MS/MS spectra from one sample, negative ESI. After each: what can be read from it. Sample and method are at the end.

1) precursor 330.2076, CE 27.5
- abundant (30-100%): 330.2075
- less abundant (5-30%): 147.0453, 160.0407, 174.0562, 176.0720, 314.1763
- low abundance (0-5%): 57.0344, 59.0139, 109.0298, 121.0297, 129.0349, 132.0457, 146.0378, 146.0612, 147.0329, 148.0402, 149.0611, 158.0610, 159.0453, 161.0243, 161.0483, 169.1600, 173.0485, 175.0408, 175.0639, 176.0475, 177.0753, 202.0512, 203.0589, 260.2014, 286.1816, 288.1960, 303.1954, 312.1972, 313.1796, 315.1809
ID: Likely formula C20H29NO3 ([M-H]-, ion C20H28NO3-).
Fragment ions: 330.2075 = precursor | 314.1763 = C19H24NO3- | 312.1972 = C20H26NO2- | 286.1816 = C18H24NO2- | 260.2014 = C17H26NO- | 202.0512 = C11H8NO3- | 176.0720 = C10H10NO2- | 175.0639 = C10H9NO2-• | 175.0408 = C10H7O3- | 174.0562 = C10H8NO2- | 169.1600 = C11H21O- | 161.0483 = C9H7NO2-• | 161.0243 = C9H5O3- | 160.0407 = C9H6NO2- | 159.0453 = C10H7O2- | 158.0610 = C10H8NO- | 149.0611 = C9H9O2- | 148.0402 = C8H6NO2- | 147.0453 = C9H7O2- | 147.0329 = C8H5NO2-• | 146.0612 = C9H8NO- | 132.0457 = C8H6NO- | 129.0349 = C9H5O- | 121.0297 = C7H5O2- | 109.0298 = C6H5O2- | 59.0139 = C2H3O2- | 57.0344 = C3H5O-
Candidates for C20H29NO3 [M-H]-, with the chance of each: 10% CCCCCCCCCC(=O)C=C1NCCc2cc(O)c(O)cc21 (in silico) | 90% not listed

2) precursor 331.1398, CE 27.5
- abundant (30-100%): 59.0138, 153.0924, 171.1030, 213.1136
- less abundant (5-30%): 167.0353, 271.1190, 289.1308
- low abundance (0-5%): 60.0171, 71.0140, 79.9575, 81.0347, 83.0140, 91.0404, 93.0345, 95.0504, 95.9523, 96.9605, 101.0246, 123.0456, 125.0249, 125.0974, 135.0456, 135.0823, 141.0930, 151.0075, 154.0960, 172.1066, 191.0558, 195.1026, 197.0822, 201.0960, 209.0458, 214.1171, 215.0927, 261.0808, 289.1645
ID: Likely formula C15H24O8 ([M-H]-, ion C15H23O8-).
Fragment ions: 289.1308 = C13H21O7- | 271.1190 = C13H19O6- | 213.1136 = C11H17O4- | 171.1030 = C9H15O3- | 167.0353 = C8H7O4- | 153.0924 = C9H13O2- | 135.0823 = C9H11O- | 59.0138 = C2H3O2-

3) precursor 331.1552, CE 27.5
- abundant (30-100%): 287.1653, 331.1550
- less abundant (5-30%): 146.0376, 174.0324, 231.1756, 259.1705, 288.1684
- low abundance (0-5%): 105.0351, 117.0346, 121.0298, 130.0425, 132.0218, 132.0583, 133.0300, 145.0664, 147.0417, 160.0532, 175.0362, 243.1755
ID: Likely formula C19H24O5 ([M-H]-, ion C19H23O5-).
Fragment ions: 331.1550 = precursor | 287.1653 = C18H23O3- | 259.1705 = C17H23O2- | 231.1756 = C16H23O- | 174.0324 = C10H6O3-• | 146.0376 = C9H6O2-• | 133.0300 = C8H5O2-

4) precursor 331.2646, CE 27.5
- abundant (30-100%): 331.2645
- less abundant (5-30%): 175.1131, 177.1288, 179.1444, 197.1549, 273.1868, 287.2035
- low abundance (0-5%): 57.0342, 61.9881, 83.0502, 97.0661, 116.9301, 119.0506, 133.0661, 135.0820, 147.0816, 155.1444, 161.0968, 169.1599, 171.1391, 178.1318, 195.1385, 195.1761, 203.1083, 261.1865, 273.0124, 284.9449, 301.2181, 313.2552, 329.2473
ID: Composition C22H35O2-; not identified further.
Fragment ions: 331.2645 = precursor | 313.2552 = C22H33O- | 301.2181 = C20H29O2- | 273.1868 = C18H25O2- | 261.1865 = C17H25O2- | 203.1083 = C13H15O2- | 197.1549 = C12H21O2- | 195.1761 = C13H23O- | 195.1385 = C12H19O2- | 179.1444 = C12H19O- | 177.1288 = C12H17O- | 175.1131 = C12H15O- | 171.1391 = C10H19O2- | 169.1599 = C11H21O- | 161.0968 = C11H13O- | 155.1444 = C10H19O- | 147.0816 = C10H11O- | 135.0820 = C9H11O- | 133.0661 = C9H9O- | 119.0506 = C8H7O- | 97.0661 = C6H9O- | 83.0502 = C5H7O- | 57.0342 = C3H5O-

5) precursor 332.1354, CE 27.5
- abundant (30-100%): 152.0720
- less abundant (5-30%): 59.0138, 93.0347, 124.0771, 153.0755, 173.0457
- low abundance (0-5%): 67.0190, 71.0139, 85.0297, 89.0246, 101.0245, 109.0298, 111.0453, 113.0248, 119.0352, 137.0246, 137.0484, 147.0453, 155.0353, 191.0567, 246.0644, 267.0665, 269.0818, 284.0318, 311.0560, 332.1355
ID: Composition C14H22NO8-; not identified further.
Fragment ions: 332.1355 = precursor | 173.0457 = C7H9O5- | 152.0720 = C8H10NO2- | 124.0771 = C7H10NO- | 93.0347 = C6H5O- | 59.0138 = C2H3O2-

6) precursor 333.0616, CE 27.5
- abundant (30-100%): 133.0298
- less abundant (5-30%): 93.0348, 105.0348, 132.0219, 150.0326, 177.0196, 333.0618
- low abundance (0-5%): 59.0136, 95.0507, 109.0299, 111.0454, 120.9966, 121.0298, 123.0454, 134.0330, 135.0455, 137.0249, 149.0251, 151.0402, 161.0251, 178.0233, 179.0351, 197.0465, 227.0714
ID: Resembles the [M-H]- spectrum of Dattelic acid (O=C(C=Cc1ccc(O)c(O)c1)OC1CC(C(=O)O)=CC(O)C1O, m/z 335.0772); the precursor differs by -H2. Likely C16H14O8, observed as [M-H]-. Probably two fewer hydrogens (one more ring or double bond); the site is not known. The formula is firmer than the structure. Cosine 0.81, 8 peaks.
Fragment ions: 333.0618 = precursor | 179.0351 = C9H7O4- | 177.0196 = C9H5O4- | 161.0251 = C9H5O3- | 137.0249 = C7H5O3- | 135.0455 = C8H7O2- | 133.0298 = C8H5O2- | 111.0454 = C6H7O2- | 109.0299 = C6H5O2- | 105.0348 = C7H5O- | 93.0348 = C6H5O-

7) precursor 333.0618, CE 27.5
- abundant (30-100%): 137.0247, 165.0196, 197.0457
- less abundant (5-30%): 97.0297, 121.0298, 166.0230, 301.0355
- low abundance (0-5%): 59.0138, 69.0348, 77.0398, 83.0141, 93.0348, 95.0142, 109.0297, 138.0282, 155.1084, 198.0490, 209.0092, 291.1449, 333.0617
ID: Likely formula C16H14O8 ([M-H]-, ion C16H13O8-).
Fragment ions: 333.0617 = precursor | 301.0355 = C15H9O7- | 197.0457 = C9H9O5- | 165.0196 = C8H5O4- | 137.0247 = C7H5O3- | 121.0298 = C7H5O2- | 97.0297 = C5H5O2-
Candidates for C16H14O8 [M-H]-, with the chance of each: 41% jaboticabin, COC(=O)Cc1c(O)cc(O)cc1OC(=O)c1ccc(O)c(O)c1 | 59% not listed

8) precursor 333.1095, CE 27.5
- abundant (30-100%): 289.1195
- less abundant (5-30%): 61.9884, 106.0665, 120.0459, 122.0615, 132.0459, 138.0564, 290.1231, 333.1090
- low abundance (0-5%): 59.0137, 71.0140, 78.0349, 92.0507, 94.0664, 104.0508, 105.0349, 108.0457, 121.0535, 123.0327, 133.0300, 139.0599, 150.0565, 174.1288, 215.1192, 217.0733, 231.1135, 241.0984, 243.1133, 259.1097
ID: Composition C16H17N2O6-; not identified further.
Fragment ions: 333.1090 = precursor | 289.1195 = C15H17N2O4- | 138.0564 = C7H8NO2- | 132.0459 = C8H6NO- | 122.0615 = C7H8NO- | 120.0459 = C7H6NO- | 106.0665 = C7H8N-

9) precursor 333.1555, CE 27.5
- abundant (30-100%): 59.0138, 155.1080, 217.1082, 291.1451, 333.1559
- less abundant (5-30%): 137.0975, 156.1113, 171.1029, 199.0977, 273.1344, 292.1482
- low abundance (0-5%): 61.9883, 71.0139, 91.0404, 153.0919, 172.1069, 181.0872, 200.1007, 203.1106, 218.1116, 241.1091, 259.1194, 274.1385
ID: Composition C15H25O8-; not identified further.
Fragment ions: 333.1559 = precursor | 291.1451 = C13H23O7- | 273.1344 = C13H21O6- | 217.1082 = C10H17O5- | 199.0977 = C10H15O4- | 181.0872 = C10H13O3- | 171.1029 = C9H15O3- | 155.1080 = C9H15O2- | 137.0975 = C9H13O- | 59.0138 = C2H3O2-

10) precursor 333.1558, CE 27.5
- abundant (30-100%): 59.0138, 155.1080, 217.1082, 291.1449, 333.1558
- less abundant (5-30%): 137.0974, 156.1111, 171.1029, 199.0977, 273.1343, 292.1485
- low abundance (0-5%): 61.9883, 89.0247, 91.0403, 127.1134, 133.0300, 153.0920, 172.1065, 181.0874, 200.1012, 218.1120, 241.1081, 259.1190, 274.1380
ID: Composition C15H25O8-; not identified further.
Fragment ions: 333.1558 = precursor | 291.1449 = C13H23O7- | 273.1343 = C13H21O6- | 217.1082 = C10H17O5- | 199.0977 = C10H15O4- | 181.0874 = C10H13O3- | 171.1029 = C9H15O3- | 155.1080 = C9H15O2- | 137.0974 = C9H13O- | 59.0138 = C2H3O2-

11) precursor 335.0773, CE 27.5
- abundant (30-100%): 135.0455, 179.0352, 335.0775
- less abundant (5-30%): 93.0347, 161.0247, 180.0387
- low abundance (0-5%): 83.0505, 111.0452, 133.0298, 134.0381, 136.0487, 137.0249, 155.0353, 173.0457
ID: Likely formula C16H16O8 ([M-H]-, ion C16H15O8-). Class: Cinnamic acids and derivatives.
Fragment ions: 335.0775 = precursor | 179.0352 = C9H7O4- | 161.0247 = C9H5O3- | 135.0455 = C8H7O2- | 133.0298 = C8H5O2- | 93.0347 = C6H5O-
Candidates for C16H16O8 [M-H]-, with the chance of each: 30% Dattelic acid, O=C(C=Cc1ccc(O)c(O)c1)OC1CC(C(=O)O)=CC(O)C1O | 10% O=C(C=Cc1ccc(O)c(O)c1)OC12CC(O)C(O)C(C1)OC2=O | 5% 3-Caffeoylquinic acid lactone, O=C(C=Cc1ccc(O)c(O)c1)OC1CC2(O)CC(OC2=O)C1O | 5% 4-o-caffeoylshikimic acid, O=C(C=Cc1ccc(O)c(O)c1)OC1C(O)C=C(C(=O)O)CC1O | 4% O=C(C=Cc1ccc(O)c(O)c1)OC1CC2(O)CC(O)C1OC2=O | 46% not listed

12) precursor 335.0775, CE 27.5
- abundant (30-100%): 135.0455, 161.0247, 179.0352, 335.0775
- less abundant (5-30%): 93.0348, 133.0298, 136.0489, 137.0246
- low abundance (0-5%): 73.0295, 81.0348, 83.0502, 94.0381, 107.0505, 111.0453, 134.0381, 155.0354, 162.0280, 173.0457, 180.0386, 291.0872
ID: Likely formula C16H16O8 ([M-H]-, ion C16H15O8-). Class: Cinnamic acids and derivatives.
Fragment ions: 335.0775 = precursor | 179.0352 = C9H7O4- | 161.0247 = C9H5O3- | 137.0246 = C7H5O3- | 135.0455 = C8H7O2- | 133.0298 = C8H5O2- | 93.0348 = C6H5O-
Candidates for C16H16O8 [M-H]-, with the chance of each: 30% Dattelic acid, O=C(C=Cc1ccc(O)c(O)c1)OC1CC(C(=O)O)=CC(O)C1O | 10% O=C(C=Cc1ccc(O)c(O)c1)OC12CC(O)C(O)C(C1)OC2=O | 5% 3-Caffeoylquinic acid lactone, O=C(C=Cc1ccc(O)c(O)c1)OC1CC2(O)CC(OC2=O)C1O | 5% 4-o-caffeoylshikimic acid, O=C(C=Cc1ccc(O)c(O)c1)OC1C(O)C=C(C(=O)O)CC1O | 4% O=C(C=Cc1ccc(O)c(O)c1)OC1CC2(O)CC(O)C1OC2=O | 46% not listed

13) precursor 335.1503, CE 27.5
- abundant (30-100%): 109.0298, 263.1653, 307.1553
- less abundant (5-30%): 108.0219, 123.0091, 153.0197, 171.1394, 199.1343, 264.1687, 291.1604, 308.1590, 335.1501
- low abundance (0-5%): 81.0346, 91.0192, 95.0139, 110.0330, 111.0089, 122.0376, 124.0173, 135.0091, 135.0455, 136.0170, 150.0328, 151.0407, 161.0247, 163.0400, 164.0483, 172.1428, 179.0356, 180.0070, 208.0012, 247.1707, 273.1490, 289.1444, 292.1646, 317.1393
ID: Best ion formula, uncertain: C18H23O6-.
Fragment ions: 335.1501 = precursor | 307.1553 = C17H23O5- | 291.1604 = C17H23O4- | 263.1653 = C16H23O3- | 199.1343 = C11H19O3- | 179.0356 = C9H7O4- | 171.1394 = C10H19O2- | 153.0197 = C7H5O4- | 109.0298 = C6H5O2- | 108.0219 = C6H4O2-•

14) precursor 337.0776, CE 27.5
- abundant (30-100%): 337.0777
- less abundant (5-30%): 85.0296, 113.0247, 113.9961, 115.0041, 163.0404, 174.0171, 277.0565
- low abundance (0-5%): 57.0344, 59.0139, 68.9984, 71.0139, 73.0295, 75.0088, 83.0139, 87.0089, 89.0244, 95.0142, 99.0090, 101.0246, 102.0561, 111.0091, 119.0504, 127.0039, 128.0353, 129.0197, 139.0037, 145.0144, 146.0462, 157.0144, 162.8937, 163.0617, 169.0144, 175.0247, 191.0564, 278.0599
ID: Level 3: C12H18O11 | [M-H]- | ascorbyl glucoside or isomer | O=C1OC(C(O)CO)C(O)=C1OC1OC(CO)C(O)C(O)C1O. Compound class: Fatty Acyls. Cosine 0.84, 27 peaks.
Fragment ions: 337.0777 = precursor | 277.0565 = C10H13O9- | 174.0171 = C6H6O6-• | 169.0144 = C7H5O5- | 157.0144 = C6H5O5- | 129.0197 = C5H5O4- | 127.0039 = C5H3O4- | 115.0041 = C4H3O4- | 113.9961 = C4H2O4-• | 113.0247 = C5H5O3- | 111.0091 = C5H3O3- | 101.0246 = C4H5O3- | 99.0090 = C4H3O3- | 95.0142 = C5H3O2- | 89.0244 = C3H5O3- | 87.0089 = C3H3O3- | 85.0296 = C4H5O2- | 83.0139 = C4H3O2- | 75.0088 = C2H3O3- | 73.0295 = C3H5O2- | 71.0139 = C3H3O2- | 68.9984 = C3HO2- | 59.0139 = C2H3O2- | 57.0344 = C3H5O-

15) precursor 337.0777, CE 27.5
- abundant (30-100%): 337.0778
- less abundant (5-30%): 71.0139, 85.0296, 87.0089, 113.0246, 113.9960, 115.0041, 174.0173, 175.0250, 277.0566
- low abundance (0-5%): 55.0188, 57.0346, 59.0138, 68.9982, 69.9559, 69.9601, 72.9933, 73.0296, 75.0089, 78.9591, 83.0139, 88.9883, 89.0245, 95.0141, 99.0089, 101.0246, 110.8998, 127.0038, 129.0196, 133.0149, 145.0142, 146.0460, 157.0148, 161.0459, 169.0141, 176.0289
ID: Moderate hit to ascorbyl glucoside, O=C1OC(C(O)CO)C(O)=C1OC1OC(CO)C(O)C(O)C1O; C12H18O11 as [M-H]-. The formula is firmer than the structure. Compound class: Lipids and lipid-like molecules > Fatty Acyls. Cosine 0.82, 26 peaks.
Fragment ions: 337.0778 = precursor | 277.0566 = C10H13O9- | 174.0173 = C6H6O6-• | 169.0141 = C7H5O5- | 157.0148 = C6H5O5- | 129.0196 = C5H5O4- | 127.0038 = C5H3O4- | 115.0041 = C4H3O4- | 113.9960 = C4H2O4-• | 113.0246 = C5H5O3- | 101.0246 = C4H5O3- | 99.0089 = C4H3O3- | 95.0141 = C5H3O2- | 89.0245 = C3H5O3- | 87.0089 = C3H3O3- | 85.0296 = C4H5O2- | 83.0139 = C4H3O2- | 75.0089 = C2H3O3- | 73.0296 = C3H5O2- | 71.0139 = C3H3O2- | 68.9982 = C3HO2- | 59.0138 = C2H3O2- | 57.0346 = C3H5O- | 55.0188 = C3H3O-

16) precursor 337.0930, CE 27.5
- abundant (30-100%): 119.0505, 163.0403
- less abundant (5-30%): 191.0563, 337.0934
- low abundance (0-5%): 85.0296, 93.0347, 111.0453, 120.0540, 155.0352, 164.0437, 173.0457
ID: 1,3,4-trihydroxy-5-[(E)-3-(4-hydroxyphenyl)prop-2-enoyl]oxycyclohexane-1-carboxylic acid, C16H18O8, [M-H]-, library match (level 2). SMILES O=C(C=Cc1ccc(O)cc1)OC1CC(O)(C(=O)O)CC(O)C1O. Class: Organooxygen compounds. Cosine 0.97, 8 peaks.
Fragment ions: 337.0934 = precursor | 191.0563 = C7H11O6- quinate | 173.0457 = C7H9O5- (piece *C1CC(O)(C(=O)O)CC(O)C1O) | 163.0403 = C9H7O3- coumarate | 155.0352 = C7H7O4- | 119.0505 = C8H7O- (piece *C=Cc1ccc(O)cc1) | 111.0453 = C6H7O2- | 93.0347 = C6H5O- (piece *c1ccc(O)cc1)

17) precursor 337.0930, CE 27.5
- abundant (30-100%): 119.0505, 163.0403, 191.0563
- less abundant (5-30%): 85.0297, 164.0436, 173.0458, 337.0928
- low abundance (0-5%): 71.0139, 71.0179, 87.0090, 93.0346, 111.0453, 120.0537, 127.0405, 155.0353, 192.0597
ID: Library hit: 1,3,4-trihydroxy-5-[(E)-3-(4-hydroxyphenyl)prop-2-enoyl]oxycyclohexane-1-carboxylic acid; C16H18O8; [M-H]-; O=C(C=Cc1ccc(O)cc1)OC1CC(O)(C(=O)O)CC(O)C1O. Compound class: Organooxygen compounds. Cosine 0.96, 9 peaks.
Fragment ions: 337.0928 = precursor | 191.0563 = C7H11O6- quinate | 173.0458 = C7H9O5- (piece *C1CC(O)(C(=O)O)CC(O)C1O) | 163.0403 = C9H7O3- coumarate | 155.0353 = C7H7O4- | 119.0505 = C8H7O- (piece *C=Cc1ccc(O)cc1) | 111.0453 = C6H7O2- | 93.0346 = C6H5O- (piece *c1ccc(O)cc1)

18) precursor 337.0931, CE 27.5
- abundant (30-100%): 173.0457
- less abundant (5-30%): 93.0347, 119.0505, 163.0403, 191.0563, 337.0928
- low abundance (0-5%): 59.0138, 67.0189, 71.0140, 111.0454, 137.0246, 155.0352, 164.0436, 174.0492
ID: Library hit: 4-P-Coumaroylquinic acid; C16H18O8; [M-H]-; O=C(C=Cc1ccc(O)cc1)OC1C(O)CC(O)(C(=O)O)CC1O. Compound class: Organic oxygen compounds > Organooxygen compounds. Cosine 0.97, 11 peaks.
Fragment ions: 337.0928 = precursor | 191.0563 = C7H11O6- quinate | 173.0457 = C7H9O5- (piece *C1C(O)CC(O)(C(=O)O)CC1O) | 163.0403 = C9H7O3- coumarate | 155.0352 = C7H7O4- | 137.0246 = C7H5O3- | 119.0505 = C8H7O- (piece *C=Cc1ccc(O)cc1) | 111.0454 = C6H7O2- | 93.0347 = C6H5O- (piece *c1ccc(O)cc1) | 71.0140 = C3H3O2- | 67.0189 = C4H3O- | 59.0138 = C2H3O2- acetate or sugar cross-ring ion

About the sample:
Source given for the study: Houttuynia cordata
Instrument: Q Exactive
Study: Reference metabolome of Houttuynia cordata, several tissues, redundant spectra removed
